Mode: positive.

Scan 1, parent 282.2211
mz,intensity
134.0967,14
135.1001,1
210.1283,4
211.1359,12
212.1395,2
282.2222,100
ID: Ion C20H28N+, likely [M+H]+ of C20H27N; structure open. Class: Benzene and substituted derivatives. (p = 0.99). Elutes at 30.3 min.
Assigned peaks: 134.0967 C9H12N+ | 210.1283 C15H16N+ | 211.1359 C15H17N+• | 282.2222 C20H28N+ (precursor)
Chance of each structure for C20H27N [M+H]+: N-phenyl-4-(2,4,4-trimethylpentan-2-yl)aniline, CC(C)(C)CC(C)(C)c1ccc(Nc2ccccc2)cc1: 0.32 | DBDPA, CC(C)(C)c1ccc(Nc2ccc(C(C)(C)C)cc2)cc1: 0.04 | not listed: 0.64

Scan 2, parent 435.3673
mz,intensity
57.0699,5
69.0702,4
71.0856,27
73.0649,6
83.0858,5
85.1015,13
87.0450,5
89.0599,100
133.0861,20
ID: Ion C24H51O6+, likely [M+H]+ of C24H50O6; structure open. Class: Organooxygen compounds. (p = 0.97). Elutes at 30.3 min.
Assigned peaks: 57.0699 C4H9+ | 69.0702 C5H9+ | 71.0856 C5H11+ | 73.0649 C4H9O+ | 83.0858 C6H11+ | 85.1015 C6H13+ | 87.0450 C4H7O2+
Chance of each structure for C24H50O6 [M+H]+: CCCCCCCCCCCCCCOCCOCCOCCOCCOCCO: 0.30 | not listed: 0.70

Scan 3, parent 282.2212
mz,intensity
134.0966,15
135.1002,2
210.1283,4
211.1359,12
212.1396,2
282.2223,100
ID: Ion C20H28N+, likely [M+H]+ of C20H27N; structure open. (p = 0.99). Elutes at 30.3 min.
Assigned peaks: 134.0966 C9H12N+ | 210.1283 C15H16N+ | 211.1359 C15H17N+• | 282.2223 C20H28N+ (precursor)
Chance of each structure for C20H27N [M+H]+: N-phenyl-4-(2,4,4-trimethylpentan-2-yl)aniline, CC(C)(C)CC(C)(C)c1ccc(Nc2ccccc2)cc1: 0.32 | DBDPA, CC(C)(C)c1ccc(Nc2ccc(C(C)(C)C)cc2)cc1: 0.04 | not listed: 0.64

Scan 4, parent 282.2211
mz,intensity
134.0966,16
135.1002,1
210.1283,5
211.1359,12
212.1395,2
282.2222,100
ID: Ion C20H28N+, likely [M+H]+ of C20H27N; structure open. (p = 0.99). Elutes at 30.4 min.
Assigned peaks: 134.0966 C9H12N+ | 210.1283 C15H16N+ | 211.1359 C15H17N+• | 282.2222 C20H28N+ (precursor)
Chance of each structure for C20H27N [M+H]+: N-phenyl-4-(2,4,4-trimethylpentan-2-yl)aniline, CC(C)(C)CC(C)(C)c1ccc(Nc2ccccc2)cc1: 0.32 | DBDPA, CC(C)(C)c1ccc(Nc2ccc(C(C)(C)C)cc2)cc1: 0.04 | not listed: 0.64

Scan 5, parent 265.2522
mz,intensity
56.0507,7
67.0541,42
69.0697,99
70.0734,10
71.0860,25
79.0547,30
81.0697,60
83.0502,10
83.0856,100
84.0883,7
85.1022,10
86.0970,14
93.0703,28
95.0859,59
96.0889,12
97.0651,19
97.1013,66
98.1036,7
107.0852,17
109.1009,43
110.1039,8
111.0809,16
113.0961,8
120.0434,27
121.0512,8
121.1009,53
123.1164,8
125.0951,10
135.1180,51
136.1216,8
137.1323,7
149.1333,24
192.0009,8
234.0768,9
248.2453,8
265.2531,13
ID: Formula only (level 4): ion C18H33O+; adduct uncertain. Elutes at 30.5 min.
Assigned peaks: 67.0541 C5H7+ | 69.0697 C5H9+ | 71.0860 C5H11+ | 79.0547 C6H7+ | 81.0697 C6H9+ | 83.0502 C5H7O+ | 83.0856 C6H11+ | 85.1022 C6H13+ | 93.0703 C7H9+ | 95.0859 C7H11+ | 97.0651 C6H9O+ | 97.1013 C7H13+ | 107.0852 C8H11+ | 109.1009 C8H13+ | 111.0809 C7H11O+ | 113.0961 C7H13O+ | 121.1009 C9H13+ | 123.1164 C9H15+ | 135.1180 C10H15+ | 137.1323 C10H17+ | 149.1333 C11H17+ | 265.2531 C18H33O+ (precursor)

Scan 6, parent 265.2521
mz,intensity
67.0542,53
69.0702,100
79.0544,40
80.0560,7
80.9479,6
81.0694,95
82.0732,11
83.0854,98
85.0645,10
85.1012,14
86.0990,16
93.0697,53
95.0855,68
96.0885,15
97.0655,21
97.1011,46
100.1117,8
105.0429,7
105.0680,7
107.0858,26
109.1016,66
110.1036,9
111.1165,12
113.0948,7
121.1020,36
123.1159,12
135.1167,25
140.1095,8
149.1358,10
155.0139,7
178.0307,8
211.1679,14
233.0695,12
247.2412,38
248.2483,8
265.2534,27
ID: Ion formula C18H33O+; adduct and structure open. (p = 1.00). Elutes at 30.5 min.
Assigned peaks: 67.0542 C5H7+ | 69.0702 C5H9+ | 79.0544 C6H7+ | 81.0694 C6H9+ | 83.0854 C6H11+ | 85.0645 C5H9O+ | 85.1012 C6H13+ | 93.0697 C7H9+ | 95.0855 C7H11+ | 97.0655 C6H9O+ | 97.1011 C7H13+ | 107.0858 C8H11+ | 109.1016 C8H13+ | 111.1165 C8H15+ | 121.1020 C9H13+ | 135.1167 C10H15+ | 265.2534 C18H33O+ (precursor)

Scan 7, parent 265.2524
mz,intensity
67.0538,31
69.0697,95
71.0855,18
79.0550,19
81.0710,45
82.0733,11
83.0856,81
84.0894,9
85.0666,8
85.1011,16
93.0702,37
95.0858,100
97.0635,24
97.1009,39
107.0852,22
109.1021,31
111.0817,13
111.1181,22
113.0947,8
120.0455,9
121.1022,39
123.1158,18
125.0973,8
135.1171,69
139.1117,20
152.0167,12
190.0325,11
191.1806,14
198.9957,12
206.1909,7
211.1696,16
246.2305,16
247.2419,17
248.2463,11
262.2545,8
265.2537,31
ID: Ion formula C18H33O+; adduct and structure open. (p = 1.00). Elutes at 30.6 min.
Assigned peaks: 67.0538 C5H7+ | 69.0697 C5H9+ | 71.0855 C5H11+ | 79.0550 C6H7+ | 81.0710 C6H9+ | 83.0856 C6H11+ | 85.1011 C6H13+ | 93.0702 C7H9+ | 95.0858 C7H11+ | 97.1009 C7H13+ | 107.0852 C8H11+ | 109.1021 C8H13+ | 121.1022 C9H13+ | 125.0973 C8H13O+ | 135.1171 C10H15+ | 139.1117 C9H15O+ | 191.1806 C14H23+ | 247.2419 C18H31+ | 265.2537 C18H33O+ (precursor)

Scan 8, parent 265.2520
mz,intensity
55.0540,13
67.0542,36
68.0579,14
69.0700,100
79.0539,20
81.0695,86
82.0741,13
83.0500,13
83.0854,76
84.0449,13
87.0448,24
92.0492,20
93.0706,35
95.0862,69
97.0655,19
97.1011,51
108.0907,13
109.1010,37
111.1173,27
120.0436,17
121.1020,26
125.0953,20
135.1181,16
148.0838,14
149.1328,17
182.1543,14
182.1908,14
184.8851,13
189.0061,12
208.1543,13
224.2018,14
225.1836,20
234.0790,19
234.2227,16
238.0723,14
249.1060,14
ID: Ion formula C18H33O+; adduct and structure open. (p = 0.99). Elutes at 31.0 min.
Assigned peaks: 55.0540 C4H7+ | 67.0542 C5H7+ | 69.0700 C5H9+ | 79.0539 C6H7+ | 81.0695 C6H9+ | 83.0500 C5H7O+ | 83.0854 C6H11+ | 93.0706 C7H9+ | 95.0862 C7H11+ | 97.0655 C6H9O+ | 97.1011 C7H13+ | 109.1010 C8H13+ | 111.1173 C8H15+ | 121.1020 C9H13+ | 125.0953 C8H13O+ | 135.1181 C10H15+ | 149.1328 C11H17+

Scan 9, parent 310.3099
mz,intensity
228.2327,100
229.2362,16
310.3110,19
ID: Ion C20H40NO+, likely [M+H]+ of C20H39NO; structure open. (p = 0.92). Elutes at 31.7 min.
Assigned peaks: 228.2327 C14H30NO+ | 310.3110 C20H40NO+ (precursor)
Chance of each structure for C20H39NO [M+H]+: N-cyclohexyltetradecanamide, CCCCCCCCCCCCCC(=O)NC1CCCCC1: 0.46 | not listed: 0.54

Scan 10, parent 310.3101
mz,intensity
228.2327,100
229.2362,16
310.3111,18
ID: Ion C20H40NO+, likely [M+H]+ of C20H39NO; structure open. (p = 0.92). Elutes at 31.8 min.
Assigned peaks: 228.2327 C14H30NO+ | 310.3111 C20H40NO+ (precursor)
Chance of each structure for C20H39NO [M+H]+: N-cyclohexyltetradecanamide, CCCCCCCCCCCCCC(=O)NC1CCCCC1: 0.46 | not listed: 0.54

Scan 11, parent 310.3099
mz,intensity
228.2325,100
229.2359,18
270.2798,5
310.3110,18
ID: Ion C20H40NO+, likely [M+H]+ of C20H39NO; structure open. (p = 0.92). Elutes at 31.8 min.
Assigned peaks: 228.2325 C14H30NO+ | 270.2798 C17H36NO+ | 310.3110 C20H40NO+ (precursor)
Chance of each structure for C20H39NO [M+H]+: N-cyclohexyltetradecanamide, CCCCCCCCCCCCCC(=O)NC1CCCCC1: 0.46 | not listed: 0.54

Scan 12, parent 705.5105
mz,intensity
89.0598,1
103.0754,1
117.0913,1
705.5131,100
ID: Ion C36H74NaO11+, likely [M+Na]+ of C36H74O11; structure open. This ion alone may not settle the call. (p = 0.91). Elutes at 32.9 min.
Assigned peaks: 89.0598 C4H9O2+ | 103.0754 C5H11O2+ | 117.0913 C6H13O2+ | 705.5131 C36H74NaO11+ (precursor)

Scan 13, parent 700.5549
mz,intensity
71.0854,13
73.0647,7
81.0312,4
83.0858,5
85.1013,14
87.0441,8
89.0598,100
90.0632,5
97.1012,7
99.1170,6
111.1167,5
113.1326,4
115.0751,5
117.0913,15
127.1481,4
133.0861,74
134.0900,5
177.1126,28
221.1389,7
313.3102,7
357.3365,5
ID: Ion C36H78NO11+, likely [M+NH4]+ of C36H74O11; structure open. (p = 0.95). Elutes at 32.9 min.
Assigned peaks: 71.0854 C5H11+ | 73.0647 C4H9O+ | 83.0858 C6H11+ | 85.1013 C6H13+ | 87.0441 C4H7O2+ | 89.0598 C4H9O2+ | 97.1012 C7H13+ | 99.1170 C7H15+ | 111.1167 C8H15+ | 113.1326 C8H17+ | 115.0751 C6H11O2+ | 117.0913 C6H13O2+ | 127.1481 C9H19+ | 133.0861 C6H13O3+ | 177.1126 C8H17O4+ | 221.1389 C10H21O5+ | 313.3102 C20H41O2+ | 357.3365 C22H45O3+
Chance of each structure for C36H74O11 [M+NH4]+: CCCCCCCCCCCCCCCCOCCOCCOCCOCCOCCOCCOCCOCCOCCOCCO: 0.50 | not listed: 0.50

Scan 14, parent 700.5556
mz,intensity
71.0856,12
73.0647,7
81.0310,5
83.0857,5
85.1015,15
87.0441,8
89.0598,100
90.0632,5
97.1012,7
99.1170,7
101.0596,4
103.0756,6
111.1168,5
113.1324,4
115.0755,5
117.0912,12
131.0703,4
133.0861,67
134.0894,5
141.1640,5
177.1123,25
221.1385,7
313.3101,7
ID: Ion C36H78NO11+, likely [M+NH4]+ of C36H74O11; structure open. (p = 0.95). Elutes at 33.0 min.
Assigned peaks: 71.0856 C5H11+ | 73.0647 C4H9O+ | 83.0857 C6H11+ | 85.1015 C6H13+ | 87.0441 C4H7O2+ | 89.0598 C4H9O2+ | 97.1012 C7H13+ | 99.1170 C7H15+ | 101.0596 C5H9O2+ | 103.0756 C5H11O2+ | 111.1168 C8H15+ | 113.1324 C8H17+ | 115.0755 C6H11O2+ | 117.0912 C6H13O2+ | 131.0703 C6H11O3+ | 133.0861 C6H13O3+ | 141.1640 C10H21+ | 177.1123 C8H17O4+ | 221.1385 C10H21O5+ | 313.3101 C20H41O2+
Chance of each structure for C36H74O11 [M+NH4]+: CCCCCCCCCCCCCCCCOCCOCCOCCOCCOCCOCCOCCOCCOCCOCCO: 0.50 | not listed: 0.50

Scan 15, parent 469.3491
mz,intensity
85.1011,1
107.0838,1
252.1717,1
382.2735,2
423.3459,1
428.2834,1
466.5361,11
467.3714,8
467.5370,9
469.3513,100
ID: No confident match or formula. Elutes at 34.1 min.

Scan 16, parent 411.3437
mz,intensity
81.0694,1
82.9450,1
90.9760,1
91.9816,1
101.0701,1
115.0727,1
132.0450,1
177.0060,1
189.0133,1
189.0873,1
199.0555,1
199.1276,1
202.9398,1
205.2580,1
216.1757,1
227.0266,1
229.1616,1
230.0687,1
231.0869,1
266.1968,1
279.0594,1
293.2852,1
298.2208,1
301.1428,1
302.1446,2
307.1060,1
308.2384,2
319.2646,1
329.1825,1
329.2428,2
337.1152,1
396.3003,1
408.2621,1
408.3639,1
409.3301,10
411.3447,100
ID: No confident match or formula. Elutes at 34.3 min.

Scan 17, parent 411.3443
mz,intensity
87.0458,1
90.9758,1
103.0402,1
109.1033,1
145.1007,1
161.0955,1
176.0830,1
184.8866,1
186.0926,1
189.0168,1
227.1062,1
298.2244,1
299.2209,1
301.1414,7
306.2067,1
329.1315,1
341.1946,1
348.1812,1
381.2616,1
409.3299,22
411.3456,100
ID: Unassigned. Elutes at 34.4 min.

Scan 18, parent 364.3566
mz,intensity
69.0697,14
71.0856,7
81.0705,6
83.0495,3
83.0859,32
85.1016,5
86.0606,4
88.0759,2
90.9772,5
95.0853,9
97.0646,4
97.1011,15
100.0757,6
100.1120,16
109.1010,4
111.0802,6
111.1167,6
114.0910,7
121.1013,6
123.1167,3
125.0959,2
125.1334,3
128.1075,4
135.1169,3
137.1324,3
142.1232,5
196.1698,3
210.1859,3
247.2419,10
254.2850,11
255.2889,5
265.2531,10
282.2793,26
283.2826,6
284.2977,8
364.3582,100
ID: Ion formula probably C24H46NO+. (p = 0.56). Elutes at 34.8 min.
Assigned peaks: 69.0697 C5H9+ | 71.0856 C5H11+ | 81.0705 C6H9+ | 83.0495 C5H7O+ | 83.0859 C6H11+ | 85.1016 C6H13+ | 86.0606 C4H8NO+ | 88.0759 C4H10NO+ | 95.0853 C7H11+ | 97.0646 C6H9O+ | 97.1011 C7H13+ | 100.0757 C5H10NO+ | 100.1120 C6H14N+ | 109.1010 C8H13+ | 111.0802 C7H11O+ | 111.1167 C8H15+ | 114.0910 C6H12NO+ | 121.1013 C9H13+ | 123.1167 C9H15+ | 125.0959 C8H13O+ | 125.1334 C9H17+ | 128.1075 C7H14NO+ | 135.1169 C10H15+ | 137.1324 C10H17+ | 142.1232 C8H16NO+ | 196.1698 C12H22NO+ | 210.1859 C13H24NO+ | 247.2419 C18H31+ | 254.2850 C17H36N+ | 265.2531 C18H33O+ | 282.2793 C18H36NO+ | 364.3582 C24H46NO+ (precursor)

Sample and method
Sample origin: Streptomyces
Acquired on: maXis
Preparation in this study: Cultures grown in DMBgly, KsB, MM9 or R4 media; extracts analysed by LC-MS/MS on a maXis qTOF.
Strain: DH12
Medium: R4
Project: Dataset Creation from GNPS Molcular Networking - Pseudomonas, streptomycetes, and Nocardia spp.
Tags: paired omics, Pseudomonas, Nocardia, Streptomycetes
